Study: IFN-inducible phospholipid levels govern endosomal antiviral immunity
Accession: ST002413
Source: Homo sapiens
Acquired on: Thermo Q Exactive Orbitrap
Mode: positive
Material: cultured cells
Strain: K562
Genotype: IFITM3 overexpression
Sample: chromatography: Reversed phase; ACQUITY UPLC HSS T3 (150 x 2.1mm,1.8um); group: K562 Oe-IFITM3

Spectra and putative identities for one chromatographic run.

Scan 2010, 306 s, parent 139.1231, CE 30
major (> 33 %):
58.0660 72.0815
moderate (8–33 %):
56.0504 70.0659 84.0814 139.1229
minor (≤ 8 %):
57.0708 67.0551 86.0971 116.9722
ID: Ion formula C8H15N2+; adduct and structure open. Confidence 1.00.
Annotated peaks: 56.0504: C3H6N+ (loss of C5H9N); 57.0708: C4H9+ (loss of C4H6N2); 58.0660: C3H8N+ (loss of C5H7N); 70.0659: C4H8N+ (loss of C4H7N); 72.0815: C4H10N+ (loss of C4H5N); 84.0814: C5H10N+ (loss of C3H5N); 139.1229: precursor

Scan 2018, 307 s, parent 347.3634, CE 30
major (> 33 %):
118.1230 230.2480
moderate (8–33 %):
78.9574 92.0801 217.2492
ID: Not annotated.

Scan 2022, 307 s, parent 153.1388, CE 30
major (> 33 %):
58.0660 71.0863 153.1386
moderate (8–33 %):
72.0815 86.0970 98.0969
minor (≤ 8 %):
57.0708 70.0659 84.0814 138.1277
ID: Ion formula C9H17N2+; adduct and structure open. Confidence 0.99.
Annotated peaks: 57.0708: C4H9+ (loss of C5H8N2); 58.0660: C3H8N+ (loss of C6H9N); 70.0659: C4H8N+ (loss of C5H9N); 71.0863: C5H11+ (loss of C4H6N2); 72.0815: C4H10N+ (loss of C5H7N); 84.0814: C5H10N+ (loss of C4H7N); 86.0970: C5H12N+ (loss of C4H5N); 98.0969: C6H12N+ (loss of C3H5N); 153.1386: precursor

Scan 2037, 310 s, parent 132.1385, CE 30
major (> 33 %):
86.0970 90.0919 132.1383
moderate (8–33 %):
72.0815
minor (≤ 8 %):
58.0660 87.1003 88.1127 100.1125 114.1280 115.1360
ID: Ion formula C7H18NO+; adduct and structure open. Likely class: Organonitrogen compounds. Confidence 1.00.
Annotated peaks: 58.0660: C3H8N+ (loss of C4H10O); 72.0815: C4H10N+ (loss of C3H8O); 86.0970: C5H12N+ (loss of C2H6O); 88.1127: C5H14N+ (loss of C2H4O); 90.0919: C4H12NO+ (loss of C3H6); 100.1125: C6H14N+ (loss of CH4O); 114.1280: C7H16N+ (loss of H2O); 132.1383: precursor

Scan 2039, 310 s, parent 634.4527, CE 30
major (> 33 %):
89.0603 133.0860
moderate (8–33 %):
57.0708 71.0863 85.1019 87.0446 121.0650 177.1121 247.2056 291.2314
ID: Nonoxynol-9, C33H60O10, [M+NH4]+, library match (level 2). SMILES CCCCCCCCCc1ccc(OCCOCCOCCOCCOCCOCCOCCOCCOCCO)cc1.
Annotated peaks: 57.0708: C4H9+; 71.0863: C5H11+; 85.1019: C6H13+; 87.0446: C4H7O2+; 89.0603: C4H9O2+; 121.0650: C8H9O+; 133.0860: C6H13O3+; 177.1121: C8H17O4+; 247.2056: C17H27O+

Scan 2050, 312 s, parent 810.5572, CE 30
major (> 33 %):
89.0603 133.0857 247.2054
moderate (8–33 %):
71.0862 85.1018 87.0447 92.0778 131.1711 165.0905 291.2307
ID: Likely formula C41H76O14 ([M+NH4]+, ion C41H80NO14+). Confidence 0.94.
Annotated peaks: 71.0862: C5H11+; 85.1018: C6H13+; 87.0447: C4H7O2+; 89.0603: C4H9O2+; 133.0857: C6H13O3+
Possible structures for C41H76O14 [M+NH4]+ (probability): 0.44 CCCCCCCCCc1ccc(OCCOCCOCCOCCOCCOCCOCCOCCOCCOCCOCCOCCOCCO)cc1; 0.04 CCCCCC(C)(CC)c1ccc(OCCOCCOCCOCCOCCOCCOCCOCCOCCOCCOCCOCCOCCO)cc1; 0.04 CCCCCCC(C)(C)c1ccc(OCCOCCOCCOCCOCCOCCOCCOCCOCCOCCOCCOCCOCCO)cc1; 0.03 CCC(C)CCC(CC)c1ccc(OCCOCCOCCOCCOCCOCCOCCOCCOCCOCCOCCOCCOCCO)cc1; 0.45 other

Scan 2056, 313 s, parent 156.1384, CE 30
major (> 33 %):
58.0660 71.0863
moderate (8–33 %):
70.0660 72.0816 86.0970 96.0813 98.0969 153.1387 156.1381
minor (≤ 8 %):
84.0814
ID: Likely formula C9H17NO ([M+H]+, ion C9H18NO+). Confidence 0.92.
Annotated peaks: 58.0660: C3H8N+ (loss of C6H10O); 70.0660: C4H8N+ (loss of C5H10O); 71.0863: C5H11+ (loss of C4H7NO); 72.0816: C4H10N+ (loss of C5H8O); 84.0814: C5H10N+ (loss of C4H8O); 86.0970: C5H12N+ (loss of C4H6O); 96.0813: C6H10N+ (loss of C3H8O); 98.0969: C6H12N+ (loss of C3H6O); 156.1381: precursor

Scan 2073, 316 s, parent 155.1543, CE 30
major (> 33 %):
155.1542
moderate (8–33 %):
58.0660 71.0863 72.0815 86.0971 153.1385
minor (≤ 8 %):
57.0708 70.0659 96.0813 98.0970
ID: Ion formula C9H19N2+; adduct and structure open. Confidence 0.98.
Annotated peaks: 57.0708: C4H9+ (loss of C5H10N2); 58.0660: C3H8N+ (loss of C6H11N); 70.0659: C4H8N+ (loss of C5H11N); 71.0863: C5H11+ (loss of C4H8N2); 72.0815: C4H10N+ (loss of C5H9N); 86.0971: C5H12N+ (loss of C4H7N); 96.0813: C6H10N+ (loss of C3H9N); 98.0970: C6H12N+ (loss of C3H7N); 155.1542: precursor

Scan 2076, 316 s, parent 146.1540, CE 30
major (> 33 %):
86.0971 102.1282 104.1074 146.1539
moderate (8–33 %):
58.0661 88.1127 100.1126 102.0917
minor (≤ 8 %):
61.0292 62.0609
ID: Ion formula C8H20NO+; adduct and structure open. Likely class: Organonitrogen compounds. Confidence 0.93.
Annotated peaks: 58.0661: C3H8N+ (loss of C5H12O); 62.0609: C2H8NO+ (loss of C6H12); 86.0971: C5H12N+ (loss of C3H8O); 88.1127: C5H14N+ (loss of C3H6O); 100.1126: C6H14N+ (loss of C2H6O); 102.0917: C5H12NO+ (loss of C3H8); 102.1282: C6H16N+ (loss of C2H4O); 104.1074: C5H14NO+ (loss of C3H6); 146.1539: precursor

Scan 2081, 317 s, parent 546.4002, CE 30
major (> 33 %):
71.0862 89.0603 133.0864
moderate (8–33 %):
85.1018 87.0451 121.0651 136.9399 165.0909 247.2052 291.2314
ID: Likely formula C29H52O8 ([M+NH4]+, ion C29H56NO8+). Likely class: Phenol ethers. Confidence 0.96.
Annotated peaks: 71.0862: C5H11+; 85.1018: C6H13+; 87.0451: C4H7O2+; 121.0651: C8H9O+; 165.0909: C10H13O2+
Possible structures for C29H52O8 [M+NH4]+ (probability): 0.49 CCCCCCCCCc1ccc(OCCOCCOCCOCCOCCOCCOCCO)cc1; 0.06 CCCCCCC(C)(C)c1ccc(OCCOCCOCCOCCOCCOCCOCCO)cc1; 0.05 CCC(C)CCC(CC)c1ccc(OCCOCCOCCOCCOCCOCCOCCO)cc1; 0.03 CC(C)CCCCCCc1ccc(OCCOCCOCCOCCOCCOCCOCCO)cc1; 0.37 other

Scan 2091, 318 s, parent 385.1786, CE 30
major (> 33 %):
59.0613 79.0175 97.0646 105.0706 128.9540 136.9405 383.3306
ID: Unassigned.

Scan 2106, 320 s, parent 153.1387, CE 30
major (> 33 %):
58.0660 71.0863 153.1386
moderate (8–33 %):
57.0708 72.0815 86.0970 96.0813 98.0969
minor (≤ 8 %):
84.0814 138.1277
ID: Ion formula C9H17N2+; adduct and structure open. Confidence 0.99.
Annotated peaks: 57.0708: C4H9+ (loss of C5H8N2); 58.0660: C3H8N+ (loss of C6H9N); 71.0863: C5H11+ (loss of C4H6N2); 72.0815: C4H10N+ (loss of C5H7N); 84.0814: C5H10N+ (loss of C4H7N); 86.0970: C5H12N+ (loss of C4H5N); 96.0813: C6H10N+ (loss of C3H7N); 98.0969: C6H12N+ (loss of C3H5N); 153.1386: precursor

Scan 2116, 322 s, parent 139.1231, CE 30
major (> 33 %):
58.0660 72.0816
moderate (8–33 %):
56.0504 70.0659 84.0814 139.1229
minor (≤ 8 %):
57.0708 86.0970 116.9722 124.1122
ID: Ion formula C8H15N2+; adduct and structure open. Confidence 1.00.
Annotated peaks: 56.0504: C3H6N+ (loss of C5H9N); 57.0708: C4H9+ (loss of C4H6N2); 58.0660: C3H8N+ (loss of C5H7N); 70.0659: C4H8N+ (loss of C4H7N); 72.0816: C4H10N+ (loss of C4H5N); 84.0814: C5H10N+ (loss of C3H5N); 86.0970: C5H12N+ (loss of C3H3N); 139.1229: precursor

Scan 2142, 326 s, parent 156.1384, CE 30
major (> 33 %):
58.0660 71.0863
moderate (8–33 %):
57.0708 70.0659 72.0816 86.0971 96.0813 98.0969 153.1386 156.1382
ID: Likely formula C9H17NO ([M+H]+, ion C9H18NO+). Confidence 0.92.
Annotated peaks: 57.0708: C4H9+ (loss of C5H9NO); 58.0660: C3H8N+ (loss of C6H10O); 70.0659: C4H8N+ (loss of C5H10O); 71.0863: C5H11+ (loss of C4H7NO); 72.0816: C4H10N+ (loss of C5H8O); 86.0971: C5H12N+ (loss of C4H6O); 96.0813: C6H10N+ (loss of C3H8O); 98.0969: C6H12N+ (loss of C3H6O); 156.1382: precursor

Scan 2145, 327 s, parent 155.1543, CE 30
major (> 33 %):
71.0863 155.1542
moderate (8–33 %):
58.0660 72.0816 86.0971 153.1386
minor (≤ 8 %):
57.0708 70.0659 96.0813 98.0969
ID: Ion formula C9H19N2+; adduct and structure open. Confidence 0.98.
Annotated peaks: 57.0708: C4H9+ (loss of C5H10N2); 58.0660: C3H8N+ (loss of C6H11N); 70.0659: C4H8N+ (loss of C5H11N); 71.0863: C5H11+ (loss of C4H8N2); 72.0816: C4H10N+ (loss of C5H9N); 86.0971: C5H12N+ (loss of C4H7N); 96.0813: C6H10N+ (loss of C3H9N); 98.0969: C6H12N+ (loss of C3H7N); 155.1542: precursor

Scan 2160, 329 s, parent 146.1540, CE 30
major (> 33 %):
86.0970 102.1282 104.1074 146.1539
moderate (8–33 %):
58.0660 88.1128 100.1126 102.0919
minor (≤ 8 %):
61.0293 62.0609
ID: Ion formula C8H20NO+; adduct and structure open. Confidence 0.93.
Annotated peaks: 58.0660: C3H8N+ (loss of C5H12O); 62.0609: C2H8NO+ (loss of C6H12); 86.0970: C5H12N+ (loss of C3H8O); 88.1128: C5H14N+ (loss of C3H6O); 100.1126: C6H14N+ (loss of C2H6O); 102.0919: C5H12NO+ (loss of C3H8); 102.1282: C6H16N+ (loss of C2H4O); 104.1074: C5H14NO+ (loss of C3H6); 146.1539: precursor

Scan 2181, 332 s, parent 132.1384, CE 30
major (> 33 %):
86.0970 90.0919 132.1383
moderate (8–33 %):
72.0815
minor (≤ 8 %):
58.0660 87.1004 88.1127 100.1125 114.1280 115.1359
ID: Ion formula C7H18NO+; adduct and structure open. Confidence 1.00.
Annotated peaks: 58.0660: C3H8N+ (loss of C4H10O); 72.0815: C4H10N+ (loss of C3H8O); 86.0970: C5H12N+ (loss of C2H6O); 88.1127: C5H14N+ (loss of C2H4O); 90.0919: C4H12NO+ (loss of C3H6); 100.1125: C6H14N+ (loss of CH4O); 114.1280: C7H16N+ (loss of H2O); 132.1383: precursor

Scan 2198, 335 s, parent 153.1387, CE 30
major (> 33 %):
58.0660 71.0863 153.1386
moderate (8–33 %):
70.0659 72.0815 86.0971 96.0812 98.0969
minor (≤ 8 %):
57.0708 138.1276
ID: Ion formula C9H17N2+; adduct and structure open. Confidence 0.99.
Annotated peaks: 57.0708: C4H9+ (loss of C5H8N2); 58.0660: C3H8N+ (loss of C6H9N); 70.0659: C4H8N+ (loss of C5H9N); 71.0863: C5H11+ (loss of C4H6N2); 72.0815: C4H10N+ (loss of C5H7N); 86.0971: C5H12N+ (loss of C4H5N); 96.0812: C6H10N+ (loss of C3H7N); 98.0969: C6H12N+ (loss of C3H5N); 153.1386: precursor

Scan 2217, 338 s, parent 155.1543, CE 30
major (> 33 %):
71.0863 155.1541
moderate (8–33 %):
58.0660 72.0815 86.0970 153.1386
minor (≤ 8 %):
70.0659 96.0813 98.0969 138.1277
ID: Ion formula C9H19N2+; adduct and structure open. Confidence 0.98.
Annotated peaks: 58.0660: C3H8N+ (loss of C6H11N); 70.0659: C4H8N+ (loss of C5H11N); 71.0863: C5H11+ (loss of C4H8N2); 72.0815: C4H10N+ (loss of C5H9N); 86.0970: C5H12N+ (loss of C4H7N); 96.0813: C6H10N+ (loss of C3H9N); 98.0969: C6H12N+ (loss of C3H7N); 138.1277: C9H16N+ (loss of NH3); 155.1541: precursor

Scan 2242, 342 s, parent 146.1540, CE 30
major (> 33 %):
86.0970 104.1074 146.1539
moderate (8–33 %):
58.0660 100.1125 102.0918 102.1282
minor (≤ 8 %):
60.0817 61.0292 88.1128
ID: Ion formula C8H20NO+; adduct and structure open. Confidence 0.93.
Annotated peaks: 58.0660: C3H8N+ (loss of C5H12O); 60.0817: C3H10N+ (loss of C5H10O); 86.0970: C5H12N+ (loss of C3H8O); 88.1128: C5H14N+ (loss of C3H6O); 100.1125: C6H14N+ (loss of C2H6O); 102.0918: C5H12NO+ (loss of C3H8); 102.1282: C6H16N+ (loss of C2H4O); 104.1074: C5H14NO+ (loss of C3H6); 146.1539: precursor

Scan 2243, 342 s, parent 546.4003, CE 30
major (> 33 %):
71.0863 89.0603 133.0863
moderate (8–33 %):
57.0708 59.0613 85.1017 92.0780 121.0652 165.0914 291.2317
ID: Likely formula C29H52O8 ([M+NH4]+, ion C29H56NO8+). Confidence 0.95.
Annotated peaks: 57.0708: C4H9+; 71.0863: C5H11+; 85.1017: C6H13+; 121.0652: C8H9O+; 165.0914: C10H13O2+
Possible structures for C29H52O8 [M+NH4]+ (probability): 0.49 CCCCCCCCCc1ccc(OCCOCCOCCOCCOCCOCCOCCO)cc1; 0.06 CCCCCCC(C)(C)c1ccc(OCCOCCOCCOCCOCCOCCOCCO)cc1; 0.05 CCC(C)CCC(CC)c1ccc(OCCOCCOCCOCCOCCOCCOCCO)cc1; 0.03 CC(C)CCCCCCc1ccc(OCCOCCOCCOCCOCCOCCOCCO)cc1; 0.37 other

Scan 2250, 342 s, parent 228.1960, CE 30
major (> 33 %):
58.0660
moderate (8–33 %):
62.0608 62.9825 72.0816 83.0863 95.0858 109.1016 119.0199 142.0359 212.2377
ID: Ion formula C13H26NO2+; adduct and structure open. Confidence 0.99.
Annotated peaks: 58.0660: C3H8N+ (loss of C10H18O2); 62.0608: C2H8NO+ (loss of C11H18O); 72.0816: C4H10N+ (loss of C9H16O2); 83.0863: C6H11+ (loss of C7H15NO2); 95.0858: C7H11+ (loss of C6H15NO2); 109.1016: C8H13+ (loss of C5H13NO2)

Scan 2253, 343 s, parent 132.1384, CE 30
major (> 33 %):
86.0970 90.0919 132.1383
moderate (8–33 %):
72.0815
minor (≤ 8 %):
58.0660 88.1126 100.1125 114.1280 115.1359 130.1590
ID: Ion formula C7H18NO+; adduct and structure open. Confidence 1.00.
Annotated peaks: 58.0660: C3H8N+ (loss of C4H10O); 72.0815: C4H10N+ (loss of C3H8O); 86.0970: C5H12N+ (loss of C2H6O); 88.1126: C5H14N+ (loss of C2H4O); 90.0919: C4H12NO+ (loss of C3H6); 100.1125: C6H14N+ (loss of CH4O); 114.1280: C7H16N+ (loss of H2O); 132.1383: precursor

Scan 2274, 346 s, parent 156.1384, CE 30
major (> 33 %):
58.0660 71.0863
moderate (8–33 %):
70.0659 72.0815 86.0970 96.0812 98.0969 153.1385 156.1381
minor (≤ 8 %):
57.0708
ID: Likely formula C9H17NO ([M+H]+, ion C9H18NO+). Confidence 0.92.
Annotated peaks: 57.0708: C4H9+ (loss of C5H9NO); 58.0660: C3H8N+ (loss of C6H10O); 70.0659: C4H8N+ (loss of C5H10O); 71.0863: C5H11+ (loss of C4H7NO); 72.0815: C4H10N+ (loss of C5H8O); 86.0970: C5H12N+ (loss of C4H6O); 96.0812: C6H10N+ (loss of C3H8O); 98.0969: C6H12N+ (loss of C3H6O); 156.1381: precursor

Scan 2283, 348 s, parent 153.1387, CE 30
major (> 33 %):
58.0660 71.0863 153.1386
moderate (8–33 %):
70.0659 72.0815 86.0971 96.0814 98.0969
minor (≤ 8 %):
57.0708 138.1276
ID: Ion formula C9H17N2+; adduct and structure open. Confidence 0.99.
Annotated peaks: 57.0708: C4H9+ (loss of C5H8N2); 58.0660: C3H8N+ (loss of C6H9N); 70.0659: C4H8N+ (loss of C5H9N); 71.0863: C5H11+ (loss of C4H6N2); 72.0815: C4H10N+ (loss of C5H7N); 86.0971: C5H12N+ (loss of C4H5N); 96.0814: C6H10N+ (loss of C3H7N); 98.0969: C6H12N+ (loss of C3H5N); 153.1386: precursor

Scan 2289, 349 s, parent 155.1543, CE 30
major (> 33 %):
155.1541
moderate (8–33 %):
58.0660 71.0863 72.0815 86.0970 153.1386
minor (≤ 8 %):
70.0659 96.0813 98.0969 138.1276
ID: Ion formula C9H19N2+; adduct and structure open. Confidence 0.98.
Annotated peaks: 58.0660: C3H8N+ (loss of C6H11N); 70.0659: C4H8N+ (loss of C5H11N); 71.0863: C5H11+ (loss of C4H8N2); 72.0815: C4H10N+ (loss of C5H9N); 86.0970: C5H12N+ (loss of C4H7N); 96.0813: C6H10N+ (loss of C3H9N); 98.0969: C6H12N+ (loss of C3H7N); 138.1276: C9H16N+ (loss of NH3); 155.1541: precursor

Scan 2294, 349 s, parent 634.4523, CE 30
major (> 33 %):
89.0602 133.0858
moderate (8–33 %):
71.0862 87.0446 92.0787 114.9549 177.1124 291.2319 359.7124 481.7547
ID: Nonoxynol-9, CCCCCCCCCc1ccc(OCCOCCOCCOCCOCCOCCOCCOCCOCCO)cc1 or a close isomer (C33H60O10, [M+NH4]+). Confidence 1.00.
Annotated peaks: 71.0862: C5H11+; 87.0446: C4H7O2+; 89.0602: C4H9O2+; 133.0858: C6H13O3+; 177.1124: C8H17O4+
Possible structures for C33H60O10 [M+NH4]+ (probability): 0.47 Nonoxynol-9, CCCCCCCCCc1ccc(OCCOCCOCCOCCOCCOCCOCCOCCOCCO)cc1; 0.53 other

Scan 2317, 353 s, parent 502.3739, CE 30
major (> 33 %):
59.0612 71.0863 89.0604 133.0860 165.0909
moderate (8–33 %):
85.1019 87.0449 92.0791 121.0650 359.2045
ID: Likely formula C27H48O7 ([M+NH4]+, ion C27H52NO7+). Confidence 0.95.
Annotated peaks: 71.0863: C5H11+; 85.1019: C6H13+; 87.0449: C4H7O2+; 121.0650: C8H9O+; 165.0909: C10H13O2+
Possible structures for C27H48O7 [M+NH4]+ (probability): 0.50 CCCCCCCCCc1ccc(OCCOCCOCCOCCOCCOCCO)cc1; 0.07 CCCCCCC(C)(C)c1ccc(OCCOCCOCCOCCOCCOCCO)cc1; 0.43 other

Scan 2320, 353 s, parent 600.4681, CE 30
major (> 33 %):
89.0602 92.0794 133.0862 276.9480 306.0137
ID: Polidocanol, CCCCCCCCCCCCOCCOCCOCCOCCOCCOCCOCCOCCOCCO or a close isomer (C30H62O10, [M+NH4]+). Likely class: Organooxygen compounds. Confidence 0.92.
Annotated peaks: 89.0602: C4H9O2+; 133.0862: C6H13O3+
Possible structures for C30H62O10 [M+NH4]+ (probability): 0.48 Polidocanol, CCCCCCCCCCCCOCCOCCOCCOCCOCCOCCOCCOCCOCCO; 0.10 CCCCCCOCCOCCOCCOCCOCCOCCOCCOCCOCCOCCCCCC; 0.09 CCCCCCCOCCOCCOCCOCCOCCOCCOCCOCCOCCOCCCCC; 0.03 CCCCCCCCOCCOCCOCCOCCOCCOCCOCCOCCOCCOCCCC; 0.30 other

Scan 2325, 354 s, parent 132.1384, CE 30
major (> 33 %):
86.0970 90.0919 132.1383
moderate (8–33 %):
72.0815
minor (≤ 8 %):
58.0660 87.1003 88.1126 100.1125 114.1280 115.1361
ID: Ion formula C7H18NO+; adduct and structure open. Confidence 1.00.
Annotated peaks: 58.0660: C3H8N+ (loss of C4H10O); 72.0815: C4H10N+ (loss of C3H8O); 86.0970: C5H12N+ (loss of C2H6O); 88.1126: C5H14N+ (loss of C2H4O); 90.0919: C4H12NO+ (loss of C3H6); 100.1125: C6H14N+ (loss of CH4O); 114.1280: C7H16N+ (loss of H2O); 132.1383: precursor

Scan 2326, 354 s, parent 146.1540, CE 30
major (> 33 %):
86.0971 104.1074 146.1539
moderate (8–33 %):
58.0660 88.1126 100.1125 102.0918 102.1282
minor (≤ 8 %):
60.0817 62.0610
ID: Ion formula C8H20NO+; adduct and structure open. Confidence 0.93.
Annotated peaks: 58.0660: C3H8N+ (loss of C5H12O); 60.0817: C3H10N+ (loss of C5H10O); 62.0610: C2H8NO+ (loss of C6H12); 86.0971: C5H12N+ (loss of C3H8O); 88.1126: C5H14N+ (loss of C3H6O); 100.1125: C6H14N+ (loss of C2H6O); 102.0918: C5H12NO+ (loss of C3H8); 102.1282: C6H16N+ (loss of C2H4O); 104.1074: C5H14NO+ (loss of C3H6); 146.1539: precursor

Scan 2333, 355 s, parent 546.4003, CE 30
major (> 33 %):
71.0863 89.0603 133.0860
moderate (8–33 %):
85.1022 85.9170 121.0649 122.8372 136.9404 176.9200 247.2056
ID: Likely formula C29H52O8 ([M+NH4]+, ion C29H56NO8+). Likely class: Phenol ethers. Confidence 0.93.
Annotated peaks: 71.0863: C5H11+; 85.1022: C6H13+; 121.0649: C8H9O+; 247.2056: C17H27O+
Possible structures for C29H52O8 [M+NH4]+ (probability): 0.49 CCCCCCCCCc1ccc(OCCOCCOCCOCCOCCOCCOCCO)cc1; 0.06 CCCCCCC(C)(C)c1ccc(OCCOCCOCCOCCOCCOCCOCCO)cc1; 0.05 CCC(C)CCC(CC)c1ccc(OCCOCCOCCOCCOCCOCCOCCO)cc1; 0.03 CC(C)CCCCCCc1ccc(OCCOCCOCCOCCOCCOCCOCCO)cc1; 0.37 other

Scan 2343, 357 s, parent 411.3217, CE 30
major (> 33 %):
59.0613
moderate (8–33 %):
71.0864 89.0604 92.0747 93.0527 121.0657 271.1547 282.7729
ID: Ion formula C23H43N2O4+; adduct and structure open. Another ion of the same compound would help confirm this. Confidence 0.93.
Annotated peaks: 59.0613: C2H7N2+; 71.0864: C5H11+; 121.0657: C8H9O+

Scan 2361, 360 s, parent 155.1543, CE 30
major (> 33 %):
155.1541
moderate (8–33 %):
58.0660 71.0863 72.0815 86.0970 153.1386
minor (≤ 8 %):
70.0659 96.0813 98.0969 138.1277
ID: Ion formula C9H19N2+; adduct and structure open. Confidence 0.98.
Annotated peaks: 58.0660: C3H8N+ (loss of C6H11N); 70.0659: C4H8N+ (loss of C5H11N); 71.0863: C5H11+ (loss of C4H8N2); 72.0815: C4H10N+ (loss of C5H9N); 86.0970: C5H12N+ (loss of C4H7N); 96.0813: C6H10N+ (loss of C3H9N); 98.0969: C6H12N+ (loss of C3H7N); 138.1277: C9H16N+ (loss of NH3); 155.1541: precursor

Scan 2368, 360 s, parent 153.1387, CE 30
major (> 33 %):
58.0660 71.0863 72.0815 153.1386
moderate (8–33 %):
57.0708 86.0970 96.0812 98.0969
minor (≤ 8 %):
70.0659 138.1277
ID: Ion formula C9H17N2+; adduct and structure open. Confidence 0.99.
Annotated peaks: 57.0708: C4H9+ (loss of C5H8N2); 58.0660: C3H8N+ (loss of C6H9N); 70.0659: C4H8N+ (loss of C5H9N); 71.0863: C5H11+ (loss of C4H6N2); 72.0815: C4H10N+ (loss of C5H7N); 86.0970: C5H12N+ (loss of C4H5N); 96.0812: C6H10N+ (loss of C3H7N); 98.0969: C6H12N+ (loss of C3H5N); 153.1386: precursor

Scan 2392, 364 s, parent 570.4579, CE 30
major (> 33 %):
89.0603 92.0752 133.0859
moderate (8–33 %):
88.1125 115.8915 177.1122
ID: Likely formula C29H60O9 ([M+NH4]+, ion C29H64NO9+). Likely class: Organooxygen compounds. Confidence 0.91.
Annotated peaks: 89.0603: C4H9O2+; 133.0859: C6H13O3+; 177.1122: C8H17O4+
Possible structures for C29H60O9 [M+NH4]+ (probability): 0.26 CCCCCCCCCCCC(C)OCCOCCOCCOCCOCCOCCOCCOCCO; 0.14 CCCCCCCCCCCCCOCCOCCOCCOCCOCCOCCOCCOCCO; 0.04 CCCCCCCCCCC(CC)OCCOCCOCCOCCOCCOCCOCCOCCO (in silico); 0.03 CCCCCCC(CCCCCC)OCCOCCOCCOCCOCCOCCOCCOCCO (in silico); 0.53 other

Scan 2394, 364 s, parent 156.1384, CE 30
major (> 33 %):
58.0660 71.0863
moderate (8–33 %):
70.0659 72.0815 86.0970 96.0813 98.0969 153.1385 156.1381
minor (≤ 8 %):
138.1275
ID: Likely formula C9H17NO ([M+H]+, ion C9H18NO+). Confidence 0.92.
Annotated peaks: 58.0660: C3H8N+ (loss of C6H10O); 70.0659: C4H8N+ (loss of C5H10O); 71.0863: C5H11+ (loss of C4H7NO); 72.0815: C4H10N+ (loss of C5H8O); 86.0970: C5H12N+ (loss of C4H6O); 96.0813: C6H10N+ (loss of C3H8O); 98.0969: C6H12N+ (loss of C3H6O); 138.1275: C9H16N+ (loss of H2O); 156.1381: precursor

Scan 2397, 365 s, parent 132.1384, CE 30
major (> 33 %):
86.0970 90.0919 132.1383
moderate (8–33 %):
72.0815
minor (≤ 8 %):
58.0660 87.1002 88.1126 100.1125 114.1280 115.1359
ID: Ion formula C7H18NO+; adduct and structure open. Likely class: Organonitrogen compounds. Confidence 1.00.
Annotated peaks: 58.0660: C3H8N+ (loss of C4H10O); 72.0815: C4H10N+ (loss of C3H8O); 86.0970: C5H12N+ (loss of C2H6O); 88.1126: C5H14N+ (loss of C2H4O); 90.0919: C4H12NO+ (loss of C3H6); 100.1125: C6H14N+ (loss of CH4O); 114.1280: C7H16N+ (loss of H2O); 132.1383: precursor
